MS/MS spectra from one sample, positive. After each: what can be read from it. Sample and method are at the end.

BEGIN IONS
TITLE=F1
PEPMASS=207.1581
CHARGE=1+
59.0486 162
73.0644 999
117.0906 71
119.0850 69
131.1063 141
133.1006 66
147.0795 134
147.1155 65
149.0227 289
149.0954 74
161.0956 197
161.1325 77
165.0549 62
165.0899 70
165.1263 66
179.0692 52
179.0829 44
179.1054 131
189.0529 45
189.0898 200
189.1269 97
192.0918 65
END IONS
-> Main product ions: 73.0644 C4H9O+, 59.0486 C3H7O+. Likely formula C10H22O4 ([M+H]+, ion C10H23O4+). Likely class: Organooxygen compounds. Confidence 0.94. Retention time: 5.9 min.
Structure candidates for C10H22O4 [M+H]+, most likely first: COCC(C)OCC(C)OCC(C)O 0.34; 2-[2-(2-methoxypropoxy)propoxy]propan-1-ol, COC(C)COC(C)COC(C)CO 0.06; other 0.60

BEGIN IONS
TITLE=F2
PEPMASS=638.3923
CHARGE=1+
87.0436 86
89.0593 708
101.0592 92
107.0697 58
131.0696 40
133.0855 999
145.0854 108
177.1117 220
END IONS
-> Likely formula C27H56O15 ([M+NH4]+, ion C27H60NO15+). Likely class: Glycerolipids. Confidence 0.96. Retention time: 6.2 min.
Structure candidates for C27H56O15 [M+NH4]+, most likely first: OCCOCCOCCOCCOCCOCCOCCOCCOCCOCCOCCOCOCCOCCO 0.11; OCCOCCOCCOCCOCCOCCOCC(O)COCCOCCOCCOCCOCCOCCO (in silico) 0.10; other 0.79

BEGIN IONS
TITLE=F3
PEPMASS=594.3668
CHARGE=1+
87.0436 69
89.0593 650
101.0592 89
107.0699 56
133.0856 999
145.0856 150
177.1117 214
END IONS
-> Likely formula C25H52O14 ([M+NH4]+, ion C25H56NO14+). Likely class: Glycerolipids. Confidence 0.97. Retention time: 5.9 min.
Structure candidates for C25H52O14 [M+NH4]+, most likely first: OCCOCCOCCOCCOCCOCCOCC(O)COCCOCCOCCOCCOCCO (in silico) 0.07; OCCOCCOCCOCCOCCOCCOCCOCCOCCOCCOCCOCC(O)CO (in silico) 0.05; COC(O)COCCOCCOCCOCCOCCOCCOCCOCCOCCOCCOCCO 0.04; OCCOCCOCCOCCOCCOCCOCCOCC(O)COCCOCCOCCOCCO (in silico) 0.03; other 0.81

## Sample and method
Source given for the study: environmental samples
Instrument: LTQ Orbitrap Elite
Sample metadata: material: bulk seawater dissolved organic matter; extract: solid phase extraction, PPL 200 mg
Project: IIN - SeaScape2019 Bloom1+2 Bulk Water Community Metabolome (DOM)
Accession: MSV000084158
